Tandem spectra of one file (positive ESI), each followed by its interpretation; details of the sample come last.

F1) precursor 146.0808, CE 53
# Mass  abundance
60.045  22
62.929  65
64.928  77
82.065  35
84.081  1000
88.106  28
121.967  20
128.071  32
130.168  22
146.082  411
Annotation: Ion C6H12NO3+, likely [M+H]+ of C6H11NO3; structure open. tR 2.4 min.
Peaks:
84.081 C5H10N+ (CH2O3 lost)
146.082 precursor

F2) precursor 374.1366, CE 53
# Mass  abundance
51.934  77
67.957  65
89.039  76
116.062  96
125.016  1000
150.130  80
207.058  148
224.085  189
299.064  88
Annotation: No annotation. tR 2.1 min.

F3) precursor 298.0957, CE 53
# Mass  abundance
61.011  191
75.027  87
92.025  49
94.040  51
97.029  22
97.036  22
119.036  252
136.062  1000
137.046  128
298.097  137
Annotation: Putatively 5'-methylthioadenosine (C11H15N5O3S, [M+H]+): C(SC)C1OC(n2cnc3c(N)ncnc32)C(O)C1O. (5-deoxyribonucleosides). tR 2.2 min.
Peaks:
61.011 C2H5S+
75.027 C3H7S+
94.040 C4H4N3+
97.029 C5H5O2+
119.036 C5H3N4+
136.062 C5H6N5+ protonated adenine
137.046 C5H5N4O+
298.097 precursor

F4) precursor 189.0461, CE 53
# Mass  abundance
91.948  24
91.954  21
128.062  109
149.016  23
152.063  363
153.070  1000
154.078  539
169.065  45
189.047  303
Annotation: The ion is C12H10Cl+. tR 2.3 min.
Peaks:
128.062 C10H8+•
153.070 C12H9+ (HCl lost)
154.078 C12H10+•
189.047 precursor

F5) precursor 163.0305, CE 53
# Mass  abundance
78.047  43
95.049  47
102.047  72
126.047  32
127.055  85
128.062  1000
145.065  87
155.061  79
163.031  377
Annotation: Ion C10H8Cl+, likely [M+H]+ of C10H7Cl; structure open. tR 2.3 min.
Peaks:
127.055 C10H7+ (HCl lost)
128.062 C10H8+•
163.031 precursor
Ranked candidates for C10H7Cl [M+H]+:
30% 1-Chloronaphthalene, Clc1cccc2ccccc12
10% 2-Chloronaphthalene, Clc1ccc2ccccc2c1
60% something else

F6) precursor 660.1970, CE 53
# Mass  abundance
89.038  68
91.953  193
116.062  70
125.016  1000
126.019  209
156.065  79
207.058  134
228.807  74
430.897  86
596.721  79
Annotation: Not annotated. tR 2.3 min.

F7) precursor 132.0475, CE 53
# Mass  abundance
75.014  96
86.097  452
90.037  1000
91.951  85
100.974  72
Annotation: The ion is C5H10NOS+. tR 2.7 min.
Peaks:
90.037 C3H8NS+ (C2H2O lost)
Ranked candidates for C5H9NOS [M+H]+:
35% N-(2-methylsulfanylethenyl)acetamide, CSC=CNC(C)=O
65% something else

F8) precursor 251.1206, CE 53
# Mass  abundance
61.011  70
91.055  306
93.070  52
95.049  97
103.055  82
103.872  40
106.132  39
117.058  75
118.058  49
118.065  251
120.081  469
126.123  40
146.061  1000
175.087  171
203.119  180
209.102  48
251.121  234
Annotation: The ion is C13H19N2OS+. tR 2.6 min.
Peaks:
61.011 C2H5S+
91.055 C7H7+
93.070 C7H9+
95.049 C6H7O+
103.055 C8H7+
118.065 C8H8N+
120.081 C8H10N+
146.061 C9H8NO+
175.087 C10H11N2O+ (C3H8S lost)
203.119 C12H15N2O+ (CH4S lost)
251.121 precursor

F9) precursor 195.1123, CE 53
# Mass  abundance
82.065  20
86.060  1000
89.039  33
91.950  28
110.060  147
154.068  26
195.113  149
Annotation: The ion is C10H15N2O2+. tR 2.9 min.
Peaks:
86.060 C4H8NO+
110.060 C6H8NO+ (C4H7NO lost)
195.113 precursor

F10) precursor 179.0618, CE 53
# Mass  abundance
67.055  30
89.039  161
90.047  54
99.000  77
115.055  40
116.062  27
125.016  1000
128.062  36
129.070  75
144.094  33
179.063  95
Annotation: The ion is C11H12Cl+. Likely class: Benzene and substituted derivatives. May be an in-source fragment. tR 2.2 min.
Peaks:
89.039 C7H5+ (C4H7Cl lost)
99.000 C5H4Cl+ (C6H8 lost)
125.016 C7H6Cl+ (C4H6 lost)
129.070 C10H9+ (CH3Cl lost)
179.063 precursor

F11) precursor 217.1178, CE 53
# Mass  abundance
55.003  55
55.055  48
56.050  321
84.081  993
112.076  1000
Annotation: Ion C9H17N2O4+, likely [M+H]+ of C9H16N2O4; structure open. Likely class: Carboxylic acids and derivatives. tR 2.4 min.
Peaks:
55.055 C4H7+
56.050 C3H6N+
84.081 C5H10N+
112.076 C6H10NO+
Ranked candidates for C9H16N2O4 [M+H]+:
15% 2-acetamido-6-formamidohexanoic acid, CC(=O)NC(CCCCNC=O)C(=O)O (in silico)
3% 2,5-Bis(acetylamino)pentanoic acid, CC(=O)NCCCC(NC(C)=O)C(=O)O
3% 6-acetamido-2-formamidohexanoic acid, CC(=O)NCCCCC(NC=O)C(=O)O
79% something else

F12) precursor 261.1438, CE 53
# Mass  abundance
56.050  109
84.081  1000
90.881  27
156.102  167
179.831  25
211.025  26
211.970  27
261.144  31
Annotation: The ion is C11H21N2O5+. Likely class: Carboxylic acids and derivatives. tR 2.5 min.
Peaks:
56.050 C3H6N+
84.081 C5H10N+
156.102 C8H14NO2+
261.144 precursor
Ranked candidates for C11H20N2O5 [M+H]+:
12% CC(=O)NC(CCCCNC(C)C(=O)O)C(=O)O
88% something else

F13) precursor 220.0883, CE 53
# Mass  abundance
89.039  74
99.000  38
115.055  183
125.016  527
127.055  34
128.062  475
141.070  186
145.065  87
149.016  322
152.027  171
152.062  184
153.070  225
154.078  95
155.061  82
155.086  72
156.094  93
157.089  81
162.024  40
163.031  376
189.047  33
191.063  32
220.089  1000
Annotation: The ion is C13H15ClN+. Likely class: Benzene and substituted derivatives. tR 2.9 min.
Peaks:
89.039 C7H5+
99.000 C5H4Cl+
115.055 C9H7+
125.016 C7H6Cl+ (C6H9N lost)
127.055 C10H7+ (C3H8ClN lost)
128.062 C10H8+•
141.070 C11H9+ (C2H6ClN lost)
149.016 C9H6Cl+ (C4H9N lost)
152.027 C8H7ClN+ (C5H8 lost)
154.078 C12H10+•
155.086 C12H11+ (CH4ClN lost)
156.094 C12H12+•
157.089 C11H11N+•
163.031 C10H8Cl+ (C3H7N lost)
189.047 C12H10Cl+ (CH5N lost)
191.063 C12H12Cl+ (CH3N lost)
220.089 precursor

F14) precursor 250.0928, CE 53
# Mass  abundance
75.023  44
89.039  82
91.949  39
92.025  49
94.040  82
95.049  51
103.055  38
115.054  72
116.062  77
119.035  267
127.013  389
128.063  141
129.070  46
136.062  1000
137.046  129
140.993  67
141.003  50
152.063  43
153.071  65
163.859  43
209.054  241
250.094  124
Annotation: Ion C10H12N5O3+, likely [M+H]+ of C10H11N5O3; structure open. Likely class: Imidazopyrimidines. tR 2.4 min.
Peaks:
89.039 C7H5+
92.025 C4H2N3+
94.040 C4H4N3+
95.049 C6H7O+
119.035 C5H3N4+
136.062 C5H6N5+
137.046 C5H5N4O+
209.054 C7H7N5O3+•
250.094 precursor
Ranked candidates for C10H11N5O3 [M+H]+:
13% Nc1ncnc2c1ncn2C1C=C(O)C(CO)O1 (in silico)
11% Nc1ncnc2c1ncn2C1OC(CO)C=C1O
7% Nc1ncnc2c1ncn2C1OC(CO)C2OC21
69% something else

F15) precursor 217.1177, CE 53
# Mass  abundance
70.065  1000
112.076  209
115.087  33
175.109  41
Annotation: Formula C9H16N2O4, ion [M+H]+. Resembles 2,5-Bis(acetylamino)pentanoic acid (CC(=O)NCCCC(NC(C)=O)C(=O)O) but not peak for peak; possibly an isomer. (Organic acids and derivatives / Carboxylic acids and derivatives). tR 2.9 min.
Peaks:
70.065 C4H8N+
112.076 C6H10NO+
115.087 C5H11N2O+
175.109 C7H15N2O3+ (C2H2O lost)

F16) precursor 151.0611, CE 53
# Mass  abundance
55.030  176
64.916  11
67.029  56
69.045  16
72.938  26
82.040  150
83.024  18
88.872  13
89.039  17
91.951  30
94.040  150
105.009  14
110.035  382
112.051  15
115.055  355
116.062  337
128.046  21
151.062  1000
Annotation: The ion is C6H7N4O+. tR 2.1 min.
Peaks:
55.030 C2H3N2+ (C4H4N2O lost)
67.029 C3H3N2+ (C3H4N2O lost)
69.045 C3H5N2+ (C3H2N2O lost)
82.040 C3H4N3+ (C3H3NO lost)
83.024 C3H3N2O+ (C3H4N2 lost)
94.040 C4H4N3+ (C2H3NO lost)
110.035 C4H4N3O+ (C2H3N lost)
112.051 C4H6N3O+ (C2HN lost)
151.062 precursor

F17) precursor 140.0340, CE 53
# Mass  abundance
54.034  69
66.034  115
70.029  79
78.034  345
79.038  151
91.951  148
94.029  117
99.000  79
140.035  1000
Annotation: Ion C6H6NO3+, likely [M+H]+ of C6H5NO3; structure open. tR 2.8 min.
Peaks:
54.034 C3H4N+ (C3H2O3 lost)
66.034 C4H4N+ (C2H2O3 lost)
70.029 C3H4NO+ (C3H2O2 lost)
78.034 C5H4N+ (CH2O3 lost)
94.029 C5H4NO+ (CH2O2 lost)
140.035 precursor
Ranked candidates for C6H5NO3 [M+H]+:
50% 4-Hydroxynicotinic acid, O=C(O)c1c[nH]ccc1=O
4% 5-hydroxy-4-oxo-1H-pyridine-2-carbaldehyde, O=Cc1cc(=O)c(O)c[nH]1
3% 3-hydroxy-4-oxo-1H-pyridine-2-carbaldehyde, O=Cc1[nH]ccc(=O)c1O
43% something else

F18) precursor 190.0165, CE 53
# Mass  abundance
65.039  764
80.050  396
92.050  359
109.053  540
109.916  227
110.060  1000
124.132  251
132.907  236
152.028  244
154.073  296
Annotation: Ion C6H8NO4S+, likely [M+H]+ of C6H7NO4S; structure open. Likely class: Organic sulfuric acids and derivatives. tR 2.5 min.
Peaks:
65.039 C5H5+
80.050 C5H6N+
92.050 C6H6N+ (H2O4S lost)
109.053 C6H7NO+•
110.060 C6H8NO+ (SO3 lost)
Ranked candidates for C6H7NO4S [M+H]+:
16% 2-Aminophenyl sulfate, Nc1ccccc1OS(=O)(=O)O
5% 4-aminophenyl hydrogen sulfate, Nc1ccc(OS(=O)(=O)O)cc1
79% something else

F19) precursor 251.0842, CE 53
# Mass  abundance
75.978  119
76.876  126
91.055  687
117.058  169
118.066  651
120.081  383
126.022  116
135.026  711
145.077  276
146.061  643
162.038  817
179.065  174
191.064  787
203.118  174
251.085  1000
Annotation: Best ion formula, uncertain: C12H15N2O2S+. tR 2.8 min.
Peaks:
91.055 C7H7+
117.058 C8H7N+•
118.066 C8H8N+
120.081 C8H10N+
135.026 C8H7S+
145.077 C9H9N2+
146.061 C9H8NO+
162.038 C9H8NS+ (C3H7NO2 lost)
179.065 C9H11N2S+ (C3H4O2 lost)
191.064 C10H11N2S+ (C2H4O2 lost)
203.118 C12H15N2O+ (OS lost)
251.085 precursor

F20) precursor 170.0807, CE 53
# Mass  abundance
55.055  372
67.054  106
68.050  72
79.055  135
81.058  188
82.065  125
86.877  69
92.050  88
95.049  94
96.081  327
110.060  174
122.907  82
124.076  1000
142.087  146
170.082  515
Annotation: The ion is C8H12NO3+. tR 2.6 min.
Peaks:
55.055 C4H7+
67.054 C5H7+
68.050 C4H6N+
79.055 C6H7+ (C2H5NO3 lost)
82.065 C5H8N+ (C3H4O3 lost)
92.050 C6H6N+ (C2H6O3 lost)
95.049 C6H7O+ (C2H5NO2 lost)
96.081 C6H10N+ (C2H2O3 lost)
110.060 C6H8NO+ (C2H4O2 lost)
124.076 C7H10NO+ (CH2O2 lost)
142.087 C7H12NO2+ (CO lost)
170.082 precursor

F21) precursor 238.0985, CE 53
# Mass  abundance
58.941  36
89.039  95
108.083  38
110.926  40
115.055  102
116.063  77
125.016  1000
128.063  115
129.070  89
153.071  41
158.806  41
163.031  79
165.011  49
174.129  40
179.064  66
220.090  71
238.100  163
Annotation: The ion is C13H17ClNO+. Likely class: Benzene and substituted derivatives. tR 2.2 min.
Peaks:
89.039 C7H5+
115.055 C9H7+
125.016 C7H6Cl+
128.063 C10H8+•
129.070 C10H9+
163.031 C10H8Cl+ (C3H9NO lost)
165.011 C9H6ClO+ (C4H11N lost)
174.129 C12H16N+ (CHClO lost)
220.090 C13H15ClN+ (H2O lost)
238.100 precursor

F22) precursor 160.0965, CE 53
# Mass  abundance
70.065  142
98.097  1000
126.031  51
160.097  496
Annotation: The ion is C7H14NO3+. tR 2.4 min.
Peaks:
70.065 C4H8N+ (C3H6O3 lost)
98.097 C6H12N+ (CH2O3 lost)
160.097 precursor

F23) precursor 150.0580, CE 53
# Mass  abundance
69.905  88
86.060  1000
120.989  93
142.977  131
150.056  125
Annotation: The ion is C5H12NO2S+. tR 2.5 min.
Peaks:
86.060 C4H8NO+ (CH4OS lost)

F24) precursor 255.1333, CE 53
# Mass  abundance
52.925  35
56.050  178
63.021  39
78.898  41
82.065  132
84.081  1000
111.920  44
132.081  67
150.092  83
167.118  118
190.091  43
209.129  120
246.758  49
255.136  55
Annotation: Ion C12H19N2O4+, likely [M+H]+ of C12H18N2O4; structure open. Likely class: Carboxylic acids and derivatives. tR 2.8 min.
Peaks:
56.050 C3H6N+
82.065 C5H8N+
84.081 C5H10N+
132.081 C9H10N+
150.092 C9H12NO+
167.118 C9H15N2O+ (C3H4O3 lost)
209.129 C11H17N2O2+ (CH2O2 lost)
255.136 precursor
Ranked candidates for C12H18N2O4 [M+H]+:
43% 2-acetamido-6-(5-oxo-2H-pyrrol-1-yl)hexanoic acid, CC(=O)NC(CCCCN1CC=CC1=O)C(=O)O
7% Pyridosine, Cc1cc(=O)c(O)cn1CCCCC(N)C(=O)O
4% CC#CC(=O)NCCCCC(NC(C)=O)C(=O)O (in silico)
46% something else

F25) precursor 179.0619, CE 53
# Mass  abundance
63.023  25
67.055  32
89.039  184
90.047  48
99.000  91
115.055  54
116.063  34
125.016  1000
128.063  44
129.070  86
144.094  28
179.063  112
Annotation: The ion is C11H12Cl+. Likely class: Benzene and substituted derivatives. May be an in-source fragment. tR 2.5 min.
Peaks:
89.039 C7H5+ (C4H7Cl lost)
99.000 C5H4Cl+ (C6H8 lost)
115.055 C9H7+ (C2H5Cl lost)
125.016 C7H6Cl+ (C4H6 lost)
129.070 C10H9+ (CH3Cl lost)
179.063 precursor

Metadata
Source: Rattus norvegicus
Mass spectrometer: Thermo Q Exactive Orbitrap
Preparation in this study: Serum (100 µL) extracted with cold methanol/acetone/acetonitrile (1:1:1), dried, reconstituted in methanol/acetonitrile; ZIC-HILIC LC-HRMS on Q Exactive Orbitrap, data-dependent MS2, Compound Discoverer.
Run details: time: 3 weeks treatment; treatment: fluoxetine; material: serum; health: control (group housed); dose: 15 mg/kg/day
Study: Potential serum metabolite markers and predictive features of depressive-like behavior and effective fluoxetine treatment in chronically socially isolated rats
